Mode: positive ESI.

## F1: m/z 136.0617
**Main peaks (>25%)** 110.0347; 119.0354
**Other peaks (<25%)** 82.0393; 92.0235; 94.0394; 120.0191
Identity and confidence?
Ion formula C5H6N5+; adduct and structure open. Likely class: Imidazopyrimidines. Estimated probability 1.00. Retention time: 0.9 min.
Assigned peaks: 119.0354 C5H3N4+; 94.0394 C4H4N3+; 92.0235 C4H2N3+; 82.0393 C3H4N3+

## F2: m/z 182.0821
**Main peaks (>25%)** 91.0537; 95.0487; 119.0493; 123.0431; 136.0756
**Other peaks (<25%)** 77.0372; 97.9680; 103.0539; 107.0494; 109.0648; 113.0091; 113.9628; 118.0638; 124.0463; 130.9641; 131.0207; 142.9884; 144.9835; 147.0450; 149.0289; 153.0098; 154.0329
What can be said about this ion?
Level 3: C9H11NO3 | [M+H]+ | Tyrosine or isomer | NC(Cc1ccc(O)cc1)C(=O)O Alternative with the same formula: 3-Hydroxyphenylalanine (NC(Cc1cccc(O)c1)C(=O)O). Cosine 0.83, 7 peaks. Retention time: 1.0 min.
Assigned peaks: 136.0756 C8H10NO+; 123.0431 C7H7O2+; 119.0493 C8H7O+; 107.0494 C7H7O+; 95.0487 C6H7O+; 91.0537 C7H7+

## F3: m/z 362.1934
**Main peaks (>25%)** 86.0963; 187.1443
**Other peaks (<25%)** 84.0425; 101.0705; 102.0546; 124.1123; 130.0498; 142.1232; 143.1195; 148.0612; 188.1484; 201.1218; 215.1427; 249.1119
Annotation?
Likely formula C15H27N3O7 ([M+H]+, ion C15H28N3O7+). Estimated probability 0.98. Retention time: 1.6 min.
Assigned peaks: 249.1119 C14H17O4+; 187.1443 C9H19N2O2+; 148.0612 C5H10NO4+; 142.1232 C8H16NO+; 130.0498 C5H8NO3+; 124.1123 C8H14N+; 102.0546 C4H8NO2+; 101.0705 C4H9N2O+; 86.0963 C5H12N+

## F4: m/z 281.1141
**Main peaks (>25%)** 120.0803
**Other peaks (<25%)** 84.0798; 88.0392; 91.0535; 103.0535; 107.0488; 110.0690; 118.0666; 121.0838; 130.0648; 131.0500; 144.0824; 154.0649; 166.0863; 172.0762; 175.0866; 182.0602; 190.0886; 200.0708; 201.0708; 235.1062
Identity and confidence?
Asp-Phe, C13H16N2O5, [M+H]+, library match (level 2). SMILES NC(CC(=O)O)C(=O)NC(Cc1ccccc1)C(=O)O. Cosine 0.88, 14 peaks. Retention time: 3.1 min.
Assigned peaks: 235.1062 C12H15N2O3+; 200.0708 C12H10NO2+; 182.0602 C12H8NO+; 175.0866 C10H11N2O+; 172.0762 C11H10NO+; 166.0863 C9H12NO2+ (*NC(Cc1ccccc1)C(=O)O); 131.0500 C9H7O+; 130.0648 C9H8N+; 107.0488 C7H7O+; 103.0535 C8H7+; 91.0535 C7H7+ benzyl/tropylium; 88.0392 C3H6NO2+

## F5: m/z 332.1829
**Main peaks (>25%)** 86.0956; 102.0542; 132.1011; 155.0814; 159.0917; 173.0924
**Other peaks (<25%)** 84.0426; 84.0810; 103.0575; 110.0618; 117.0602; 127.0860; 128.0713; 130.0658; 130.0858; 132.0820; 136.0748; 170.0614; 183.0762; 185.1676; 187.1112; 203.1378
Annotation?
Likely formula C14H25N3O6 ([M+H]+, ion C14H26N3O6+). Estimated probability 0.98. Retention time: 3.1 min.
Assigned peaks: 203.1378 C9H19N2O3+; 187.1112 C13H15O+; 183.0762 C8H11N2O3+; 173.0924 C7H13N2O3+; 159.0917 C10H11N2+; 155.0814 C7H11N2O2+; 136.0748 C8H10NO+; 132.1011 C6H14NO2+; 130.0858 C6H12NO2+; 130.0658 C9H8N+; 128.0713 C6H10NO2+; 127.0860 C6H11N2O+; 102.0542 C4H8NO2+; 86.0956 C5H12N+; 84.0810 C5H10N+
Possible structures for C14H25N3O6 [M+H]+ (probability): Glu-Ala-Leu, CC(C)CC(NC(=O)C(C)NC(=O)C(N)CCC(=O)O)C(=O)O 0.08; Glu-Ala-Ile, CCC(C)C(NC(=O)C(C)NC(=O)C(N)CCC(=O)O)C(=O)O 0.04; none of these 0.88

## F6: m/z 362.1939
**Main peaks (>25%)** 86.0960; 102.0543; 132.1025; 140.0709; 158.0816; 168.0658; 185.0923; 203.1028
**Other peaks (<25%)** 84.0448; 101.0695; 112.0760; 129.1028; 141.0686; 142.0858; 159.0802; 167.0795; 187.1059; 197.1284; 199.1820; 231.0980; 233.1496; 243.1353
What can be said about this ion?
Likely formula C15H27N3O7 ([M+H]+, ion C15H28N3O7+). Estimated probability 0.96. Retention time: 3.2 min.
Assigned peaks: 243.1353 C14H17N3O+•; 233.1496 C10H21N2O4+; 231.0980 C9H15N2O5+; 203.1028 C8H15N2O4+; 197.1284 C10H17N2O2+; 185.0923 C8H13N2O3+; 168.0658 C8H10NO3+; 159.0802 C11H11O+; 158.0816 C7H12NO3+; 142.0858 C7H12NO2+; 140.0709 C7H10NO2+; 132.1025 C6H14NO2+; 112.0760 C6H10NO+; 102.0543 C4H8NO2+; 86.0960 C5H12N+; 84.0448 C4H6NO+
Possible structures for C15H27N3O7 [M+H]+ (probability): Glu-Thr-Leu, CC(C)CC(NC(=O)C(NC(=O)C(N)CCC(=O)O)C(C)O)C(=O)O 0.07; Glu-Thr-Ile, CCC(C)C(NC(=O)C(NC(=O)C(N)CCC(=O)O)C(C)O)C(=O)O 0.04; none of these 0.89

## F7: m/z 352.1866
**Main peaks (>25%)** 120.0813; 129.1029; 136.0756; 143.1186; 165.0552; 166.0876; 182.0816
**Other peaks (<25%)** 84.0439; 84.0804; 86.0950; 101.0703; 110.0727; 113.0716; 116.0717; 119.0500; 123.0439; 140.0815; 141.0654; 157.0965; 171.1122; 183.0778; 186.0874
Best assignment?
Likely formula C17H25N3O5 ([M+H]+, ion C17H26N3O5+). Estimated probability 0.95. Retention time: 3.3 min.
Assigned peaks: 186.0874 C7H12N3O3+; 182.0816 C9H12NO3+; 171.1122 C8H15N2O2+; 165.0552 C9H9O3+; 157.0965 C7H13N2O2+; 143.1186 C7H15N2O+; 141.0654 C6H9N2O2+; 140.0815 C6H10N3O+; 136.0756 C8H10NO+; 123.0439 C7H7O2+; 119.0500 C8H7O+; 113.0716 C5H9N2O+; 101.0703 C4H9N2O+; 84.0804 C5H10N+; 84.0439 C4H6NO+

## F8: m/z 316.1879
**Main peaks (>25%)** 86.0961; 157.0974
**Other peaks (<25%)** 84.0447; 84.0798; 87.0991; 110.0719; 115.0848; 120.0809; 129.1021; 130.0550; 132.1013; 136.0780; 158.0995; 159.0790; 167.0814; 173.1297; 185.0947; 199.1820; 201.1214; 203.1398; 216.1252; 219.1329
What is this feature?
Likely formula C14H25N3O5 ([M+H]+, ion C14H26N3O5+). Estimated probability 0.97. Retention time: 3.4 min.
Assigned peaks: 219.1329 C9H19N2O4+; 203.1398 C9H19N2O3+; 185.0947 C11H11N3+•; 167.0814 C8H11N2O2+; 157.0974 C7H13N2O2+; 132.1013 C6H14NO2+; 110.0719 C5H8N3+; 86.0961 C5H12N+; 84.0798 C5H10N+; 84.0447 C4H6NO+

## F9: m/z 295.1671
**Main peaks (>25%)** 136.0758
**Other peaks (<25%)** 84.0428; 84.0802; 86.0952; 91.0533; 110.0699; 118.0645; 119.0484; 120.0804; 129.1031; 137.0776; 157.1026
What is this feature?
[M+H]+ of C15H22N2O4: H-Tyr-Leu-OH, CC(C)CC(NC(=O)C(N)Cc1ccc(O)cc1)C(=O)O, or an isomer much like it. Estimated probability 0.94. Retention time: 3.6 min.
Assigned peaks: 136.0758 C8H10NO+; 119.0484 C8H7O+; 91.0533 C7H7+; 84.0802 C5H10N+
Possible structures for C15H22N2O4 [M+H]+ (probability): H-Tyr-Leu-OH, CC(C)CC(NC(=O)C(N)Cc1ccc(O)cc1)C(=O)O 0.40; H-Tyr-Ile-OH, CCC(C)C(NC(=O)C(N)Cc1ccc(O)cc1)C(=O)O 0.09; none of these 0.51

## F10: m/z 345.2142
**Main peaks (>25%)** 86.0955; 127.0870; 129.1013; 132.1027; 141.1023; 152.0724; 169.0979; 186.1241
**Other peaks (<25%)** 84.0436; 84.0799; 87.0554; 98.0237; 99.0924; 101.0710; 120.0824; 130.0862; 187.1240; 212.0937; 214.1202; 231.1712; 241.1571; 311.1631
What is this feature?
Likely formula C15H28N4O5 ([M+H]+, ion C15H29N4O5+). Estimated probability 0.96. Retention time: 3.6 min.
Assigned peaks: 231.1712 C11H23N2O3+; 187.1240 C12H15N2+; 186.1241 C8H16N3O2+; 169.0979 C8H13N2O2+; 141.1023 C7H13N2O+; 132.1027 C6H14NO2+; 130.0862 C6H12NO2+; 127.0870 C6H11N2O+; 101.0710 C4H9N2O+; 99.0924 C5H11N2+; 98.0237 C4H4NO2+; 87.0554 C3H7N2O+; 86.0955 C5H12N+; 84.0799 C5H10N+; 84.0436 C4H6NO+
Possible structures for C15H28N4O5 [M+H]+ (probability): Asn-Val-Leu, CC(C)CC(NC(=O)C(NC(=O)C(N)CC(N)=O)C(C)C)C(=O)O 0.19; Asn-Val-Ile, CCC(C)C(NC(=O)C(NC(=O)C(N)CC(N)=O)C(C)C)C(=O)O 0.05; none of these 0.76

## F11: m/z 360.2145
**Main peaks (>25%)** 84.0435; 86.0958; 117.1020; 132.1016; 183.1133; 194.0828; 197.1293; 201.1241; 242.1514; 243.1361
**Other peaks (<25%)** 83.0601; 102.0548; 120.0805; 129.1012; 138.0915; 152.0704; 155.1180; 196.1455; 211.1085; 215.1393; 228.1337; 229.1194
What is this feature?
Likely formula C16H29N3O6 ([M+H]+, ion C16H30N3O6+). Likely class: Carboxylic acids and derivatives. Estimated probability 0.95. Retention time: 3.7 min.
Assigned peaks: 243.1361 C14H17N3O+•; 229.1194 C10H17N2O4+; 228.1337 C10H18N3O3+; 215.1393 C10H19N2O3+; 211.1085 C10H15N2O3+; 201.1241 C9H17N2O3+; 197.1293 C10H17N2O2+; 194.0828 C13H10N2+•; 183.1133 C9H15N2O2+; 155.1180 C8H15N2O+; 152.0704 C8H10NO2+; 138.0915 C8H12NO+; 132.1016 C6H14NO2+; 117.1020 C5H13N2O+; 102.0548 C4H8NO2+; 86.0958 C5H12N+; 84.0435 C4H6NO+; 83.0601 C4H7N2+
Possible structures for C16H29N3O6 [M+H]+ (probability): CC(C)CC(NC(=O)C(CCC(N)=O)NC(=O)OC(C)(C)C)C(=O)O (in silico) 0.12; CCC(C)C(NC(=O)C(CCC(N)=O)NC(=O)OC(C)(C)C)C(=O)O (in silico) 0.04; Val-Glu-Leu, CC(C)CC(NC(=O)C(CCC(=O)O)NC(=O)C(N)C(C)C)C(=O)O 0.04; none of these 0.80

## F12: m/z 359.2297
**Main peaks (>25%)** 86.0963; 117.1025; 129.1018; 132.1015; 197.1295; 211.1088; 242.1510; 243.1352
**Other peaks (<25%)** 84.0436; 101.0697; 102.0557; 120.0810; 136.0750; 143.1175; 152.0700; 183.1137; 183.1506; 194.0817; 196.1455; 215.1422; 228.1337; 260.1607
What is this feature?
Likely formula C16H30N4O5 ([M+H]+, ion C16H31N4O5+). Estimated probability 0.98. Retention time: 3.7 min.
Assigned peaks: 260.1607 C11H22N3O4+; 243.1352 C11H19N2O4+; 228.1337 C10H18N3O3+; 211.1088 C10H15N2O3+; 197.1295 C10H17N2O2+; 194.0817 C10H12NO3+; 183.1137 C9H15N2O2+; 152.0700 C8H10NO2+; 143.1175 C7H15N2O+; 136.0750 C8H10NO+; 132.1015 C6H14NO2+; 117.1025 C5H13N2O+; 102.0557 C4H8NO2+; 86.0963 C5H12N+; 84.0436 C4H6NO+
Possible structures for C16H30N4O5 [M+H]+ (probability): Val-Gln-Leu, CC(C)CC(NC(=O)C(CCC(N)=O)NC(=O)C(N)C(C)C)C(=O)O 0.13; Val-Gln-Ile, CCC(C)C(NC(=O)C(CCC(N)=O)NC(=O)C(N)C(C)C)C(=O)O 0.06; none of these 0.81

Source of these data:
Source: Kyphosus vaigiensis
Instrument: maXis
Preparation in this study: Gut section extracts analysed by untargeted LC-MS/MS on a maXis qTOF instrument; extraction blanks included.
This injection: setting: farmed; treatment: Gracilaria diet; material: stomach
Title: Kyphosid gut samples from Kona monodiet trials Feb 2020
